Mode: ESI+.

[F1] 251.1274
191.107 ... 100 C12H15O2+ (loss of C2H4O2)
163.112 ... 27 C11H15O+ (loss of C3H4O3)
251.127 ... 22 C14H19O4+ precursor
233.117 ... 18 C14H17O3+ (loss of H2O)
192.111 ... 8
107.085 ... 7 C8H11+ (loss of C6H8O4)
191.179 ... 7
205.123 ... 6 C13H17O2+ (loss of CH2O2)
121.101 ... 5 C9H13+ (loss of C5H6O4)
81.070 ... 5 C6H9+ (loss of C8H10O4)
149.060 ... 5 C9H9O2+ (loss of C5H10O2)
155.070 ... 4 C8H11O3+ (loss of C6H8O)
93.070 ... 3
167.107 ... 2
Result: Likely formula C14H18O4 ([M+H]+, ion C14H19O4+). Retention 4.6 min.

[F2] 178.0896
114.091 ... 100 C6H12NO+ (loss of CH4OS)
119.016 ... 23 C4H7O2S+ (loss of C3H9N)
90.037 ... 13 C3H8NS+ (loss of C4H8O2)
108.048 ... 8 C3H10NOS+ (loss of C4H6O)
119.049 ... 7
75.027 ... 5 C3H7S+ (loss of C4H9NO2)
136.043 ... 5 C4H10NO2S+ (loss of C3H6)
128.951 ... 4
115.095 ... 3
58.066 ... 3
90.948 ... 3
71.049 ... 3
56.965 ... 3
146.961 ... 2
Result: Tentative composition C7H16NO2S+. Retention 0.6 min.

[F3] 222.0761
147.044 ... 100 C9H7O2+ (loss of C2H5NO2)
119.049 ... 11 C8H7O+ (loss of C3H5NO3)
199.997 ... 10
176.981 ... 6
58.066 ... 5 C3H8N+ (loss of C8H4O4)
163.076 ... 5 C10H11O2+ (loss of CHNO2)
148.048 ... 5
178.122 ... 2
91.054 ... 2
163.039 ... 2
174.985 ... 2
90.977 ... 1
176.072 ... 1
109.910 ... 1
Result: Ion formula C11H12NO4+; adduct and structure open. Retention 2.1 min.

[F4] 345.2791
345.279 ... 100 C23H37O2+ precursor
133.101 ... 30 C10H13+
161.132 ... 29 C12H17+ (loss of C11H20O2)
95.086 ... 26 C7H11+
119.086 ... 26 C9H11+
81.070 ... 26 C6H9+
147.117 ... 26 C11H15+ (loss of C12H22O2)
121.101 ... 26 C9H13+
109.101 ... 25 C8H13+
175.148 ... 23 C13H19+ (loss of C10H18O2)
135.117 ... 18 C10H15+
93.070 ... 16 C7H9+
203.180 ... 16 C15H23+ (loss of C8H14O2)
67.055 ... 15 C5H7+
Result: Formula only (level 4): ion C23H37O2+; adduct uncertain. Retention 8.8 min.

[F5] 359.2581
341.248 ... 100 C23H33O2+ (loss of H2O)
159.117 ... 51 C12H15+
161.133 ... 38 C12H17+ (loss of C11H18O3)
121.101 ... 29 C9H13+
323.236 ... 26 C23H31O+ (loss of 2 H2O)
147.117 ... 26 C11H15+
135.117 ... 20 C10H15+
107.086 ... 12 C8H11+
133.101 ... 11 C10H13+
95.086 ... 10 C7H11+
224.940 ... 10
281.226 ... 10
199.147 ... 10
206.930 ... 9
Result: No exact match. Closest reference: Muricholic acid, CC(CCC(=O)O)C1CCC2C3C(O)C(O)C4CC(O)CCC4(C)C3CCC12C ([M+H-2H2O]+ 373.2737), shifted by -14.0157 (-CH2). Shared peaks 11, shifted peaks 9. Ion formula C23H35O3+. The scaffold is a hypothesis. Retention 4.2 min.

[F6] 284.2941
284.294 ... 100 C18H38NO+ precursor
70.065 ... 11 C4H8N+
84.081 ... 10 C5H10N+
69.070 ... 9 C5H9+
83.086 ... 7 C6H11+
57.070 ... 5 C4H9+
55.055 ... 5 C4H7+
71.086 ... 5 C5H11+
97.101 ... 4 C7H13+ (loss of C11H25NO)
261.895 ... 3
266.285 ... 2 C18H36N+ (loss of H2O)
85.101 ... 2 C6H13+ (loss of C12H25NO)
98.097 ... 1 C6H12N+ (loss of C12H26O)
56.050 ... 1 C3H6N+
Result: Likely formula C18H37NO ([M+H]+, ion C18H38NO+). Retention 9.1 min.
Possible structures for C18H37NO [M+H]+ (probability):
N-octadecylidenehydroxylamine, CCCCCCCCCCCCCCCCCC=NO (0.18)
something else (0.82)

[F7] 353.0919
353.092 ... 100 C14H17N4O5S+ precursor
156.077 ... 35 C6H10N3O2+ (loss of C8H7NO3S)
155.069 ... 25 C6H9N3O2+•
211.027 ... 10
134.059 ... 9 C8H8NO+
198.022 ... 8 C8H8NO3S+ (loss of C6H9N3O2)
188.009 ... 7
287.112 ... 7
90.977 ... 6
Result: Likely formula C14H16N4O5S ([M+H]+, ion C14H17N4O5S+). Class: Benzene and substituted derivatives. Retention 3.7 min.
Possible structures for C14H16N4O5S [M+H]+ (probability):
COc1cc(NS(=O)(=O)c2ccc(NC(C)=O)cc2)nc(OC)n1 (0.47)
N4-Acetylsulfadimethoxine, COc1cc(OC)nc(NS(=O)(=O)c2ccc(NC(C)=O)cc2)n1 (0.13)
N4-Acetylsulfadoxine, COc1ncnc(NS(=O)(=O)c2ccc(NC(C)=O)cc2)c1OC (0.04)
something else (0.36)

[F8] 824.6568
184.073 ... 100 C5H15NO4P+
86.097 ... 17 C5H12N+
146.982 ... 11
125.000 ... 6 C2H6O4P+
185.077 ... 5
60.081 ... 3
186.078 ... 1
104.107 ... 1
Result: Likely formula C48H90NO7P ([M+H]+, ion C48H91NO7P+). Class: Glycerophospholipids. Retention 8.5 min.

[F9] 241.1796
223.169 ... 100 C14H23O2+ (loss of H2O)
205.159 ... 47 C14H21O+ (loss of 2 H2O)
135.117 ... 18 C10H15+ (loss of C4H10O3)
125.096 ... 16 C8H13O+ (loss of C6H12O2)
137.096 ... 16 C9H13O+ (loss of C5H12O2)
89.060 ... 13
195.123 ... 12
199.996 ... 12
93.070 ... 12 C7H9+ (loss of C7H16O3)
194.946 ... 12
159.969 ... 11
218.006 ... 10
241.178 ... 10 C14H25O3+ precursor
71.049 ... 9 C4H7O+ (loss of C10H18O2)
Result: Ion formula C14H25O3+; adduct and structure open. Retention 3.8 min.

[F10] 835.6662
86.097 ... 100 C5H12N+
146.982 ... 84 C2H5NaO4P+
184.073 ... 62
652.601 ... 44
776.594 ... 16 C44H84NNaO6P+ (loss of C3H9N)
653.611 ... 10
185.077 ... 9
71.073 ... 6
777.603 ... 6
835.668 ... 5 C47H93N2NaO6P+ precursor
87.100 ... 5
651.596 ... 4
95.086 ... 4 C7H11+
67.055 ... 4
Result: Likely formula C47H93N2O6P ([M+Na]+, ion C47H93N2NaO6P+). Class: Sphingolipids. Retention 8.3 min.

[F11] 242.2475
242.248 ... 100 C15H32NO+ precursor
71.086 ... 39 C5H11+ (loss of C10H21NO)
57.070 ... 38 C4H9+ (loss of C11H23NO)
85.101 ... 21 C6H13+ (loss of C9H19NO)
84.081 ... 9 C5H10N+ (loss of C10H22O)
83.086 ... 9 C6H11+ (loss of C9H21NO)
69.070 ... 7 C5H9+ (loss of C10H23NO)
138.878 ... 6
Result: Likely formula C15H31NO ([M+H]+, ion C15H32NO+). Retention 8.2 min.
Possible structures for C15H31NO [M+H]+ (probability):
N-pentadecylidenehydroxylamine, CCCCCCCCCCCCCCC=NO (0.08)
N-tetradecylmethanimine oxide, C=[N+]([O-])CCCCCCCCCCCCCC (0.03)
something else (0.89)

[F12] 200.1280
76.039 ... 100 C2H6NO2+ (loss of C8H12O)
97.101 ... 84 C7H13+ (loss of C3H5NO3)
125.096 ... 50 C8H13O+ (loss of C2H5NO2)
55.055 ... 39 C4H7+ (loss of C6H11NO3)
128.951 ... 38
146.961 ... 34
200.128 ... 33 C10H18NO3+ precursor
83.086 ... 21 C6H11+ (loss of C4H7NO3)
158.961 ... 15
135.945 ... 15
153.956 ... 10
107.086 ... 9 C8H11+ (loss of C2H7NO3)
67.055 ... 9 C5H7+ (loss of C5H11NO3)
81.070 ... 9 C6H9+ (loss of C4H9NO3)
Result: Ion formula C10H18NO3+; adduct and structure open. Class: Carboxylic acids and derivatives. Retention 3.5 min.

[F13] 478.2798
349.216 ... 100 C24H29O2+ (loss of C2H11NO5)
331.205 ... 62 C24H27O+ (loss of C2H13NO6)
367.227 ... 50 C24H31O3+ (loss of C2H9NO4)
442.259 ... 45 C26H36NO5+ (loss of 2 H2O)
76.039 ... 29 C2H6NO2+
120.081 ... 25 C8H10N+
424.248 ... 24 C26H34NO4+ (loss of 3 H2O)
321.220 ... 21 C23H29O+ (loss of C3H11NO6)
350.218 ... 18
158.081 ... 17 C7H12NO3+
313.193 ... 16
209.133 ... 15 C16H17+
235.148 ... 15 C18H19+
303.209 ... 14
Result: Likely formula C26H39NO7 ([M+H]+, ion C26H40NO7+). Class: Steroids and steroid derivatives. Retention 3.9 min.

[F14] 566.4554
104.107 ... 100 C5H14NO+
566.454 ... 14 C30H65NO6P+ precursor
86.096 ... 13 C5H12N+
184.074 ... 12 C5H15NO4P+
125.000 ... 3
224.780 ... 2
60.081 ... 2
83.963 ... 2
Result: Ion formula C30H65NO6P+; adduct and structure open. Class: Glycerophospholipids. Retention 8.7 min.

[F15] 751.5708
184.074 ... 100
86.097 ... 43 C5H12N+
146.981 ... 42 C2H5NaO4P+
568.506 ... 25 C36H67NNaO2+ (loss of C5H14NO4P)
95.085 ... 8 C7H11+
692.499 ... 7 C38H72NNaO6P+ (loss of C3H9N)
71.086 ... 6 C5H11+
694.936 ... 5
458.255 ... 5
355.163 ... 5
438.060 ... 5
322.107 ... 5
61.089 ... 5
444.660 ... 5
Result: Ion formula C41H81N2NaO6P+; adduct and structure open. Class: Sphingolipids. Retention 8.9 min.

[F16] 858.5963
184.073 ... 100 C5H15NO4P+
373.211 ... 15
86.096 ... 14 C5H12N+
146.982 ... 6
125.000 ... 5 C2H6O4P+
185.077 ... 5
60.081 ... 1
283.019 ... 1
186.078 ... 1
104.107 ... 1
Result: Likely formula C50H84NO8P ([M+H]+, ion C50H85NO8P+). Class: Glycerophospholipids. Retention 7.7 min.

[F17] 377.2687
341.248 ... 100 C23H33O2+ (loss of 2 H2O)
359.258 ... 55 C23H35O3+ (loss of H2O)
159.117 ... 54 C12H15+
323.236 ... 30
133.101 ... 21 C10H13+
105.070 ... 20 C8H9+
145.102 ... 19 C11H13+
199.148 ... 17 C15H19+ (loss of C8H18O4)
173.133 ... 16 C13H17+
161.132 ... 16 C12H17+
121.101 ... 15 C9H13+
342.252 ... 15
281.226 ... 14 C21H29+ (loss of C2H8O4)
81.070 ... 13 C6H9+
Result: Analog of Digitoxigenin (CC12CCC(O)CC1CCC1C2CCC2(C)C(C3=CC(=O)OC3)CCC12O); mass difference +2.0157, +H2. 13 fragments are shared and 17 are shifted. Formula C23H36O4, [M+H]+. Probably two more hydrogens (a reduced form); the site is not known. Treat the relationship as a lead only. Retention 4.3 min.

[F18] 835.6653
86.096 ... 100 C5H12N+
146.982 ... 88 C2H5NaO4P+
184.073 ... 88
652.602 ... 45
185.077 ... 19
776.594 ... 18 C44H84NNaO6P+ (loss of C3H9N)
186.078 ... 11
653.606 ... 9
71.073 ... 9
835.669 ... 6 C47H93N2NaO6P+ precursor
87.100 ... 6
125.000 ... 4
81.070 ... 4 C6H9+
95.086 ... 4 C7H11+
Result: Likely formula C47H93N2O6P ([M+Na]+, ion C47H93N2NaO6P+). Class: Sphingolipids. Retention 7.8 min.

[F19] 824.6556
184.073 ... 100 C5H15NO4P+
86.096 ... 17 C5H12N+
146.982 ... 11
125.000 ... 2
185.077 ... 2
60.081 ... 1
292.809 ... 1
371.207 ... 1
71.073 ... 1
365.362 ... 1
300.118 ... 1
335.304 ... 1
81.070 ... 1
Result: Likely formula C48H90NO7P ([M+H]+, ion C48H91NO7P+). Class: Glycerophospholipids. Retention 9.1 min.

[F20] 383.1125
308.103 ... 100 C19H16O4+•
107.049 ... 92 C7H7O+
188.047 ... 34 C11H8O3+•
219.065 ... 30 C12H11O4+ (loss of C9H8O3)
147.044 ... 24 C9H7O2+
133.065 ... 24 C9H9O+
201.054 ... 24 C12H9O3+ (loss of C9H10O4)
135.044 ... 21 C8H7O2+
227.034 ... 16 C13H7O4+ (loss of C8H12O3)
309.108 ... 15
255.102 ... 15 C16H15O3+ (loss of C5H4O4)
173.060 ... 15 C11H9O2+
202.063 ... 11 C12H10O3+•
199.038 ... 10 C12H7O3+ (loss of C9H12O4)
Result: Tentative composition C21H19O7+. Retention 3.3 min.

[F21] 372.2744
283.263 ... 100 C18H35O2+ (loss of C2H3NO3)
90.977 ... 33
105.070 ... 23 C8H9+
184.074 ... 11
81.070 ... 7 C6H9+
165.972 ... 6
103.108 ... 6
303.999 ... 6
85.062 ... 5
Result: Ion formula C20H38NO5+; adduct and structure open. Retention 6.9 min.
Possible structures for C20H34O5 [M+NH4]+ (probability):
PGD1, CCCCCC(O)C=CC1C(=O)CC(O)C1CCCCCCC(=O)O (0.18)
something else (0.82)

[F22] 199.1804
158.154 ... 100 C9H20NO+ (loss of C2H3N)
74.097 ... 24 C4H12N+ (loss of C7H11NO)
90.977 ... 20
102.092 ... 10 C5H12NO+ (loss of C6H11N)
199.181 ... 9 C11H23N2O+ precursor
100.076 ... 7 C5H10NO+ (loss of C6H13N)
159.158 ... 3
57.070 ... 2
Result: Tentative composition C11H23N2O+. Retention 9.2 min.

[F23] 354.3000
116.071 ... 100 C5H10NO2+
70.065 ... 49 C4H8N+
308.900 ... 28
103.075 ... 27 C5H11O2+
331.917 ... 8
354.302 ... 7 C21H40NO3+ precursor
326.910 ... 7
95.085 ... 6 C7H11+
59.050 ... 4
71.086 ... 3
57.070 ... 3
90.977 ... 3
69.070 ... 2
83.086 ... 2
Result: Ion formula C21H40NO3+; adduct and structure open. Class: Carboxylic acids and derivatives. Retention 7.9 min.

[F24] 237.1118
195.101 ... 100 C11H15O3+ (loss of C2H2O)
135.080 ... 34 C9H11O+ (loss of C4H6O3)
213.923 ... 28
179.107 ... 19 C11H15O2+ (loss of C2H2O2)
93.070 ... 12 C7H9+ (loss of C6H8O4)
107.085 ... 11 C8H11+ (loss of C5H6O4)
177.091 ... 11 C11H13O2+ (loss of C2H4O2)
55.935 ... 11
163.076 ... 9 C10H11O2+ (loss of C3H6O2)
149.096 ... 8 C10H13O+ (loss of C3H4O3)
119.086 ... 8 C9H11+ (loss of C4H6O4)
147.080 ... 8 C10H11O+ (loss of C3H6O3)
169.932 ... 8
237.109 ... 6 C13H17O4+ precursor
Result: Ion formula C13H17O4+; adduct and structure open. Retention 4.1 min.

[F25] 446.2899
335.237 ... 100 C24H31O+ (loss of C2H9NO4)
317.226 ... 37 C24H29+ (loss of C2H11NO5)
428.282 ... 32
227.143 ... 30 C16H19O+
353.249 ... 28 C24H33O2+ (loss of C2H7NO3)
446.289 ... 26 C26H40NO5+ precursor
209.132 ... 23 C16H17+
410.268 ... 20 C26H36NO3+ (loss of 2 H2O)
253.158 ... 17 C18H21O+ (loss of C8H19NO4)
235.147 ... 14 C18H19+
336.241 ... 9
158.081 ... 6 C7H12NO3+
76.040 ... 6 C2H6NO2+
197.132 ... 5 C15H17+
Result: Ion formula C26H40NO5+; adduct and structure open. Class: Steroids and steroid derivatives. Retention 4.2 min.

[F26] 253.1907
138.128 ... 100 C9H16N+ (loss of C5H9NO2)
70.065 ... 85 C4H8N+ (loss of C10H17NO2)
253.191 ... 62 C14H25N2O2+ precursor
116.071 ... 62 C5H10NO2+ (loss of C9H15N)
190.159 ... 24 C13H20N+ (loss of CH5NO2)
230.955 ... 6
218.154 ... 6 C14H20NO+ (loss of H2O + NH3)
82.056 ... 5
133.101 ... 5 C10H13+ (loss of C4H12N2O2)
Result: Tentative composition C14H25N2O2+. Class: Carboxylic acids and derivatives. Retention 3.9 min.
